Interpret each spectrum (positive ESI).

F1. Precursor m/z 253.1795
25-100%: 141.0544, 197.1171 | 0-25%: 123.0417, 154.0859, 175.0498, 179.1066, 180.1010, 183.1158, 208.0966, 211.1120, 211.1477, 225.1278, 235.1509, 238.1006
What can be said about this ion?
C15H25O3+; most likely C15H24O3 as [M+H]+. No structure assigned. It comes off at 1036 s.
Assigned peaks: 197.1171: C11H17O3+ loss of C4H8; 183.1158: C14H15+ loss of CH10O3; 179.1066: C11H15O2+ loss of C4H10O; 141.0544: C7H9O3+ loss of C8H16

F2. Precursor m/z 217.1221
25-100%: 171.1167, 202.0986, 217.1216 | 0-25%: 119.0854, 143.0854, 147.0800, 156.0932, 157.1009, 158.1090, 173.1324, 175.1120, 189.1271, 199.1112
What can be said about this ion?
Ion formula C14H17O2+; adduct and structure open. It comes off at 1038 s.
Assigned peaks: 217.1216: C14H17O2+ (precursor); 202.0986: C13H14O2+•; 199.1112: C14H15O+ loss of H2O; 189.1271: C13H17O+ loss of CO; 175.1120: C12H15O+ loss of C2H2O; 173.1324: C13H17+ loss of CO2; 171.1167: C13H15+ loss of CH2O2; 157.1009: C12H13+ loss of C2H4O2; 156.0932: C12H12+•; 147.0800: C10H11O+ loss of C4H6O; 143.0854: C11H11+ loss of C3H6O2; 119.0854: C9H11+ loss of C5H6O2

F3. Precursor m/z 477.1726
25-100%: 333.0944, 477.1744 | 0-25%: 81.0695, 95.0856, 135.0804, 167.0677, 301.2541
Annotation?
Ion formula C22H30NaO10+; adduct and structure open. It comes off at 1044 s.
Assigned peaks: 477.1744: C22H30NaO10+ (precursor); 333.0944: C15H18NaO7+ loss of C7H12O3; 167.0677: C7H12NaO3+; 135.0804: C9H11O+; 95.0856: C7H11+; 81.0695: C6H9+

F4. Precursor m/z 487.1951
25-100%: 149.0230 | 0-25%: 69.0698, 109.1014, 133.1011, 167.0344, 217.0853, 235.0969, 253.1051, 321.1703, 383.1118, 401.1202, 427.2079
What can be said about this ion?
Ion formula C26H31O9+; adduct and structure open. It comes off at 1044 s.
Assigned peaks: 383.1118: C21H19O7+ loss of C5H12O2; 235.0969: C13H15O4+; 217.0853: C13H13O3+; 167.0344: C8H7O4+; 149.0230: C8H5O3+; 133.1011: C10H13+; 109.1014: C8H13+; 69.0698: C5H9+

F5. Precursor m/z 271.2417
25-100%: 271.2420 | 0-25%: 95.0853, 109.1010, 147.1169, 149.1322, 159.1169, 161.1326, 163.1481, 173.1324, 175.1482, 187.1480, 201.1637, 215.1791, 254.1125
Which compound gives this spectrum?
Ion formula C20H31+; adduct and structure open. It comes off at 1047 s.
Assigned peaks: 271.2420: C20H31+ (precursor); 215.1791: C16H23+ loss of C4H8; 201.1637: C15H21+ loss of C5H10; 187.1480: C14H19+ loss of C6H12; 175.1482: C13H19+ loss of C7H12; 173.1324: C13H17+ loss of C7H14; 163.1481: C12H19+ loss of C8H12; 161.1326: C12H17+ loss of C8H14; 159.1169: C12H15+ loss of C8H16; 149.1322: C11H17+ loss of C9H14; 147.1169: C11H15+ loss of C9H16; 109.1010: C8H13+ loss of C12H18; 95.0853: C7H11+ loss of C13H20

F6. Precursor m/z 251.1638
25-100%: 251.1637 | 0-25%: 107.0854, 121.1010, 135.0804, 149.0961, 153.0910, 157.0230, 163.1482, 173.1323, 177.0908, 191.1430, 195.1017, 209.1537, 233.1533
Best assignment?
Ion formula C15H23O3+; adduct and structure open. It comes off at 1052 s.
Assigned peaks: 251.1637: C15H23O3+ (precursor); 233.1533: C15H21O2+ loss of H2O; 209.1537: C13H21O2+ loss of C2H2O; 195.1017: C11H15O3+ loss of C4H8; 191.1430: C13H19O+ loss of C2H4O2; 177.0908: C11H13O2+ loss of C4H10O; 173.1323: C13H17+ loss of C2H6O3; 163.1482: C12H19+ loss of C3H4O3; 153.0910: C9H13O2+ loss of C6H10O; 149.0961: C10H13O+ loss of C5H10O2; 135.0804: C9H11O+ loss of C6H12O2; 121.1010: C9H13+ loss of C6H10O3; 107.0854: C8H11+ loss of C7H12O3

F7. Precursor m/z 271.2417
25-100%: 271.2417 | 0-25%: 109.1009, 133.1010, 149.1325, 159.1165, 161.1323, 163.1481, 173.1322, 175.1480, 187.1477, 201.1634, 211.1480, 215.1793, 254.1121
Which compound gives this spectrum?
Ion formula C20H31+; adduct and structure open. It comes off at 1052 s.
Assigned peaks: 271.2417: C20H31+ (precursor); 215.1793: C16H23+ loss of C4H8; 201.1634: C15H21+ loss of C5H10; 187.1477: C14H19+ loss of C6H12; 175.1480: C13H19+ loss of C7H12; 173.1322: C13H17+ loss of C7H14; 163.1481: C12H19+ loss of C8H12; 161.1323: C12H17+ loss of C8H14; 159.1165: C12H15+ loss of C8H16; 149.1325: C11H17+ loss of C9H14; 133.1010: C10H13+ loss of C10H18; 109.1009: C8H13+ loss of C12H18

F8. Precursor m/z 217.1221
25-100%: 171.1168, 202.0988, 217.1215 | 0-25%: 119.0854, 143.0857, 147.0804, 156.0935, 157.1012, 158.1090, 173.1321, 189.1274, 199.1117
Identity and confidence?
Ion formula C14H17O2+; adduct and structure open. It comes off at 1054 s.
Assigned peaks: 217.1215: C14H17O2+ (precursor); 202.0988: C13H14O2+•; 199.1117: C14H15O+ loss of H2O; 189.1274: C13H17O+ loss of CO; 173.1321: C13H17+ loss of CO2; 171.1168: C13H15+ loss of CH2O2; 157.1012: C12H13+ loss of C2H4O2; 156.0935: C12H12+•; 147.0804: C10H11O+ loss of C4H6O; 143.0857: C11H11+ loss of C3H6O2; 119.0854: C9H11+ loss of C5H6O2

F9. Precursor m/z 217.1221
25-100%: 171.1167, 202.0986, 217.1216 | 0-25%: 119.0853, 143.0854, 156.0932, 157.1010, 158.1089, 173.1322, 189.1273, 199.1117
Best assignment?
Ion formula C14H17O2+; adduct and structure open. It comes off at 1056 s.
Assigned peaks: 217.1216: C14H17O2+ (precursor); 202.0986: C13H14O2+•; 199.1117: C14H15O+ loss of H2O; 189.1273: C13H17O+ loss of CO; 173.1322: C13H17+ loss of CO2; 171.1167: C13H15+ loss of CH2O2; 157.1010: C12H13+ loss of C2H4O2; 156.0932: C12H12+•; 143.0854: C11H11+ loss of C3H6O2; 119.0853: C9H11+ loss of C5H6O2

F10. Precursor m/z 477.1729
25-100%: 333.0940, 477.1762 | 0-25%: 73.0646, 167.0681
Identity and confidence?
Ion formula C22H30NaO10+; adduct and structure open. It comes off at 1056 s.
Assigned peaks: 477.1762: C22H30NaO10+ (precursor); 333.0940: C15H18NaO7+ loss of C7H12O3; 167.0681: C7H12NaO3+; 73.0646: C4H9O+

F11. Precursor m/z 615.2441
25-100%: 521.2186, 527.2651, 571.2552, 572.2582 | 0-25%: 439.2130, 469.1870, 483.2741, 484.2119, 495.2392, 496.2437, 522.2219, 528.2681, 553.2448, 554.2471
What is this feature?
C33H35N4O8+; most likely C33H34N4O8 as [M+H]+. No structure assigned. Likely class: Tetrapyrroles and derivatives. It comes off at 1061 s.
Assigned peaks: 571.2552: C32H35N4O6+ loss of CO2; 553.2448: C32H33N4O5+ loss of CH2O3; 527.2651: C31H35N4O4+ loss of C2O4; 521.2186: C31H29N4O4+ loss of C2H6O4; 484.2119: C30H30NO5+ loss of C3H5N3O3; 483.2741: C30H35N4O2+ loss of C3O6; 469.1870: C27H25N4O4+ loss of C6H10O4

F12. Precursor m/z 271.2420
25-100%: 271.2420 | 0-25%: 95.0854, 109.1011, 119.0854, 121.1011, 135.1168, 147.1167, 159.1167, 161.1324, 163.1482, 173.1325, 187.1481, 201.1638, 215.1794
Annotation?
Ion formula C20H31+; adduct and structure open. It comes off at 1062 s.
Assigned peaks: 271.2420: C20H31+ (precursor); 215.1794: C16H23+ loss of C4H8; 201.1638: C15H21+ loss of C5H10; 187.1481: C14H19+ loss of C6H12; 173.1325: C13H17+ loss of C7H14; 163.1482: C12H19+ loss of C8H12; 161.1324: C12H17+ loss of C8H14; 159.1167: C12H15+ loss of C8H16; 147.1167: C11H15+ loss of C9H16; 135.1168: C10H15+ loss of C10H16; 121.1011: C9H13+ loss of C11H18; 119.0854: C9H11+ loss of C11H20; 109.1011: C8H13+ loss of C12H18; 95.0854: C7H11+ loss of C13H20

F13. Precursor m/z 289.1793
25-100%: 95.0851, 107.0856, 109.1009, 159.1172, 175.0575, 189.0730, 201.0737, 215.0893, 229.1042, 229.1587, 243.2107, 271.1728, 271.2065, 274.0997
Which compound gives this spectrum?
Ion formula C18H25O3+; adduct and structure open. It comes off at 1072 s.
Assigned peaks: 229.1587: C16H21O+ loss of C2H4O2; 159.1172: C12H15+ loss of C6H10O3; 109.1009: C8H13+ loss of C10H12O3; 107.0856: C8H11+ loss of C10H14O3; 95.0851: C7H11+ loss of C11H14O3

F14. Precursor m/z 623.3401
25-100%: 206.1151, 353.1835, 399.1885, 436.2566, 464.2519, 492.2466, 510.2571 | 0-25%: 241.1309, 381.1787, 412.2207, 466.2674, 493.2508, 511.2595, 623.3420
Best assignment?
C32H48N4NaO7+; most likely C32H48N4O7 as [M+Na]+. No structure assigned. It comes off at 1082 s.
Assigned peaks: 623.3420: C32H48N4NaO7+ (precursor); 510.2571: C26H37N3NaO6+ loss of C6H11NO; 492.2466: C26H35N3NaO5+ loss of C6H13NO2; 466.2674: C25H37N3NaO4+ loss of C7H11NO3; 464.2519: C25H35N3NaO4+ loss of C7H13NO3; 436.2566: C24H35N3NaO3+ loss of C8H13NO4; 412.2207: C21H31N3NaO4+; 399.1885: C20H28N2NaO5+; 381.1787: C20H26N2NaO4+; 353.1835: C19H26N2NaO3+; 241.1309: C13H18N2NaO+; 206.1151: C10H17NNaO2+

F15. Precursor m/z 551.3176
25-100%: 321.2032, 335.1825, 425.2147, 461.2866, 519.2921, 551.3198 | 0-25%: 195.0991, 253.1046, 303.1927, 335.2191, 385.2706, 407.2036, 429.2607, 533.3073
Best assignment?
C28H48NaO9+; most likely C28H48O9 as [M+Na]+. No structure assigned. It comes off at 1090 s.
Assigned peaks: 551.3198: C28H48NaO9+ (precursor); 533.3073: C28H46NaO8+ loss of H2O; 519.2921: C27H44NaO8+ loss of CH4O; 461.2866: C25H42NaO6+ loss of C3H6O3; 429.2607: C24H38NaO5+ loss of C4H10O4; 425.2147: C20H34NaO8+ loss of C8H14O; 407.2036: C20H32NaO7+ loss of C8H16O2; 385.2706: C23H38NaO3+ loss of C5H10O6; 335.2191: C18H32NaO4+; 335.1825: C17H28NaO5+; 321.2032: C17H30NaO4+; 303.1927: C17H28NaO3+; 253.1046: C11H18NaO5+; 195.0991: C9H16NaO3+

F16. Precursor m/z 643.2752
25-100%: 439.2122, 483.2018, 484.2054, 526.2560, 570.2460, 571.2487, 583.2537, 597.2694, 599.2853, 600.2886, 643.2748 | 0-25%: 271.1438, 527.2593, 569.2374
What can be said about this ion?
C35H39N4O8+; most likely C35H38N4O8 as [M+H]+. No structure assigned. It comes off at 1093 s.
Assigned peaks: 643.2748: C35H39N4O8+ (precursor); 599.2853: C34H39N4O6+ loss of CO2; 597.2694: C34H37N4O6+ loss of CH2O2; 583.2537: C33H35N4O6+ loss of C2H4O2; 569.2374: C32H33N4O6+ loss of C3H6O2; 439.2122: C27H27N4O2+; 271.1438: C16H19N2O2+

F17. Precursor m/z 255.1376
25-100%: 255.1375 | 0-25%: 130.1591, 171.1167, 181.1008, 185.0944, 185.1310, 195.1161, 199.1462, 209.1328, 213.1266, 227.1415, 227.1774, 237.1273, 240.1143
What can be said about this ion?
Ion formula C17H19O2+; adduct and structure open. It comes off at 1098 s.
Assigned peaks: 255.1375: C17H19O2+ (precursor); 240.1143: C16H16O2+•; 237.1273: C17H17O+ loss of H2O; 213.1266: C15H17O+ loss of C2H2O; 209.1328: C16H17+ loss of CH2O2; 195.1161: C15H15+ loss of C2H4O2; 181.1008: C14H13+ loss of C3H6O2; 171.1167: C13H15+ loss of C4H4O2

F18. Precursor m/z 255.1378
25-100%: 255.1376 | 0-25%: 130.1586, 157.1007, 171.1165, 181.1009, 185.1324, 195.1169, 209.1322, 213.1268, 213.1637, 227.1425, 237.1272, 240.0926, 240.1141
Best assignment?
Ion formula C17H19O2+; adduct and structure open. It comes off at 1102 s.
Assigned peaks: 255.1376: C17H19O2+ (precursor); 240.1141: C16H16O2+•; 237.1272: C17H17O+ loss of H2O; 227.1425: C16H19O+ loss of CO; 213.1268: C15H17O+ loss of C2H2O; 209.1322: C16H17+ loss of CH2O2; 195.1169: C15H15+ loss of C2H4O2; 185.1324: C14H17+ loss of C3H2O2; 181.1009: C14H13+ loss of C3H6O2; 171.1165: C13H15+ loss of C4H4O2; 157.1007: C12H13+ loss of C5H6O2

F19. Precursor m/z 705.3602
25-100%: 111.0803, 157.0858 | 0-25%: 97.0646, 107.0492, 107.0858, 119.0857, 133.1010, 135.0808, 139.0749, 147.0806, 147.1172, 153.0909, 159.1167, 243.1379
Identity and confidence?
Formula only (level 4): C44H50FN2O3P, [M+H]+. It comes off at 1106 s.
Assigned peaks: 133.1010: C10H13+

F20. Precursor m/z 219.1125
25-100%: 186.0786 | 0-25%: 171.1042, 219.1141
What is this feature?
Ion formula C12H15N2O2+; adduct and structure open. It comes off at 1107 s.
Assigned peaks: 219.1141: C12H15N2O2+ (precursor); 186.0786: C11H10N2O+•
Ranked candidates for C12H14N2O2 [M+H]+: 2,2,4-trimethyl-8-nitro-1H-quinoline, CC1=CC(C)(C)Nc2c1cccc2[N+](=O)[O-] (0.14); something else (0.86)

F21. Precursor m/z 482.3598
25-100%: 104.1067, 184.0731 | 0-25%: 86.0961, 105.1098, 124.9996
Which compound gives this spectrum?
LPC O-16:0, C24H52NO6P, [M+H]+ (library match). It comes off at 1110 s.
Assigned peaks: 184.0731: C5H15NO4P+; 124.9996: C2H6O4P+; 104.1067: C5H14NO+; 86.0961: C5H12N+

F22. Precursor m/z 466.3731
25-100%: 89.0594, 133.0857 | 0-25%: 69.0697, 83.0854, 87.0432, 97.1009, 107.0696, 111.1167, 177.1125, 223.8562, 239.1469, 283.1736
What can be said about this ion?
C24H52NO7+; most likely C24H48O7 as [M+NH4]+. No structure assigned. Likely class: Organooxygen compounds. It comes off at 1112 s.
Assigned peaks: 283.1736: C12H27O7+ loss of C12H25N; 111.1167: C8H15+; 107.0696: C4H11O3+; 97.1009: C7H13+; 87.0432: C4H7O2+; 83.0854: C6H11+; 69.0697: C5H9+
Ranked candidates for C24H48O7 [M+NH4]+: CCCCCCCCCCC=COCCOCCOCCOCCOCCOCCO (in silico) (0.08); OCCOCCOCCOCCOCCOCCOC1CCCCCCCCCCC1 (in silico) (0.05); something else (0.87)

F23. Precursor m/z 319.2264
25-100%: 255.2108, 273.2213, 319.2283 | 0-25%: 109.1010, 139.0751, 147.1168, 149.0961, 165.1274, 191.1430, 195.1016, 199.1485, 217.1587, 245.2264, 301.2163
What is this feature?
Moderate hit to Steviol, C=C1CC23CCC4C(C)(C(=O)O)CCCC4(C)C2CCC1(O)C3; C20H30O3 as [M+H]+. The formula is firmer than the structure. Class: Lipids and lipid-like molecules > Prenol lipids. It comes off at 1115 s.
Assigned peaks: 319.2283: C20H31O3+ (precursor); 301.2163: C20H29O2+ loss of H2O; 273.2213: C19H29O+ loss of CH2O2; 255.2108: C19H27+ loss of CH2O2 + H2O; 199.1485: C15H19+ loss of C5H12O3; 191.1430: C13H19O+ loss of C7H12O2; 165.1274: C11H17O+ loss of C9H14O2; 147.1168: C11H15+ loss of C9H16O3; 109.1010: C8H13+

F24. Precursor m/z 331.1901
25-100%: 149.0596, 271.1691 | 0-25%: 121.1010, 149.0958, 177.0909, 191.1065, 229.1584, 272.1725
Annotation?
C20H27O4+; most likely C20H26O4 as [M+H]+. No structure assigned. It comes off at 1120 s.
Assigned peaks: 271.1691: C18H23O2+ loss of C2H4O2; 229.1584: C16H21O+ loss of C4H6O3; 191.1065: C12H15O2+ loss of C8H12O2; 177.0909: C11H13O2+ loss of C9H14O2; 149.0958: C10H13O+ loss of C10H14O3; 149.0596: C9H9O2+ loss of C11H18O2; 121.1010: C9H13+

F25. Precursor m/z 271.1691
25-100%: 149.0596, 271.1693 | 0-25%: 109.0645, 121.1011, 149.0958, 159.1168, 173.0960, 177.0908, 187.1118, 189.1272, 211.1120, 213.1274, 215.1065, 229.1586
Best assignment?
Ion formula C18H23O2+; adduct and structure open. It comes off at 1120 s.
Assigned peaks: 271.1693: C18H23O2+ (precursor); 229.1586: C16H21O+ loss of C2H2O; 215.1065: C14H15O2+ loss of C4H8; 213.1274: C15H17O+ loss of C3H6O; 211.1120: C15H15O+ loss of C3H8O; 189.1272: C13H17O+ loss of C5H6O; 187.1118: C13H15O+ loss of C5H8O; 177.0908: C11H13O2+ loss of C7H10; 173.0960: C12H13O+ loss of C6H10O; 159.1168: C12H15+ loss of C6H8O2; 149.0958: C10H13O+ loss of C8H10O; 149.0596: C9H9O2+ loss of C9H14; 121.1011: C9H13+ loss of C9H10O2; 109.0645: C7H9O+ loss of C11H14O

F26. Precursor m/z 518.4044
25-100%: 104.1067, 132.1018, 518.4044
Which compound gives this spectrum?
Ion formula C28H56NO7+; adduct and structure open. It comes off at 1120 s.
Assigned peaks: 518.4044: C28H56NO7+ (precursor); 132.1018: C6H14NO2+; 104.1067: C5H14NO+

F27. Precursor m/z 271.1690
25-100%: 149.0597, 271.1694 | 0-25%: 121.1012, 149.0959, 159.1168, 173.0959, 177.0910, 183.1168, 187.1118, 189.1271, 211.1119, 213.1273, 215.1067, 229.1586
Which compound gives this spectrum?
Ion formula C18H23O2+; adduct and structure open. It comes off at 1121 s.
Assigned peaks: 271.1694: C18H23O2+ (precursor); 229.1586: C16H21O+ loss of C2H2O; 215.1067: C14H15O2+ loss of C4H8; 213.1273: C15H17O+ loss of C3H6O; 211.1119: C15H15O+ loss of C3H8O; 189.1271: C13H17O+ loss of C5H6O; 187.1118: C13H15O+ loss of C5H8O; 183.1168: C14H15+ loss of C4H8O2; 177.0910: C11H13O2+ loss of C7H10; 173.0959: C12H13O+ loss of C6H10O; 159.1168: C12H15+ loss of C6H8O2; 149.0959: C10H13O+ loss of C8H10O; 149.0597: C9H9O2+ loss of C9H14; 121.1012: C9H13+ loss of C9H10O2

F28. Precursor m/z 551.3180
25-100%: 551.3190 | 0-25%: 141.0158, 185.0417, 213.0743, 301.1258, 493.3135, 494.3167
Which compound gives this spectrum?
C28H48NaO9+; most likely C28H48O9 as [M+Na]+. No structure assigned. It comes off at 1127 s.
Assigned peaks: 551.3190: C28H48NaO9+ (precursor); 301.1258: C12H22NaO7+; 185.0417: C6H10NaO5+; 141.0158: C4H6NaO4+
Ranked candidates for C28H48O9 [M+Na]+: CCCCCCCCc1ccc(OCCOCCOCCOCCOCCOCCOCC(=O)O)cc1 (0.26); CC(C)(C)CC(C)(C)c1ccc(OCCOCCOCCOCCOCCOCCOCC(=O)O)cc1 (in silico) (0.14); something else (0.60)

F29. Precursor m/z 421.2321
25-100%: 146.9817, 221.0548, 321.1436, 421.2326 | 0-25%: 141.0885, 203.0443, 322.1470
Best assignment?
C18H39NaO7P+; most likely C18H39O7P as [M+Na]+. No structure assigned. Likely class: Organic phosphoric acids and derivatives. It comes off at 1132 s.
Assigned peaks: 421.2326: C18H39NaO7P+ (precursor); 321.1436: C12H27NaO6P+ loss of C6H12O; 221.0548: C6H15NaO5P+; 203.0443: C6H13NaO4P+; 146.9817: C2H5NaO4P+; 141.0885: C6H14NaO2+
Ranked candidates for C18H39O7P [M+Na]+: Tri(butoxyethyl)phosphate, CCCCOCCOP(=O)(OCCOCCCC)OCCOCCCC (0.17); something else (0.83)

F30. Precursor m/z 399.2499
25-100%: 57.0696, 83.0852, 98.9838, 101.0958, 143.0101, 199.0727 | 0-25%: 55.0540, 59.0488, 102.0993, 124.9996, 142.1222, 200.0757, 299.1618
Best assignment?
Level 2: Tri(butoxyethyl)phosphate | C18H39O7P | [M+H]+ | CCCCOCCOP(=O)(OCCOCCCC)OCCOCCCC. Class: Organic acids and derivatives > Organic phosphoric acids and derivatives. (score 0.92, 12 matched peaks). It comes off at 1132 s.
Assigned peaks: 299.1618: C12H28O6P+ loss of C6H12O; 199.0727: C6H16O5P+; 143.0101: C2H8O5P+; 124.9996: C2H6O4P+; 101.0958: C6H13O+; 98.9838: H4O4P+; 83.0852: C6H11+; 59.0488: C3H7O+; 57.0696: C4H9+; 55.0540: C4H7+

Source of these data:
Source given for the study: environmental samples
Mass spectrometer: Q Exactive
Preparation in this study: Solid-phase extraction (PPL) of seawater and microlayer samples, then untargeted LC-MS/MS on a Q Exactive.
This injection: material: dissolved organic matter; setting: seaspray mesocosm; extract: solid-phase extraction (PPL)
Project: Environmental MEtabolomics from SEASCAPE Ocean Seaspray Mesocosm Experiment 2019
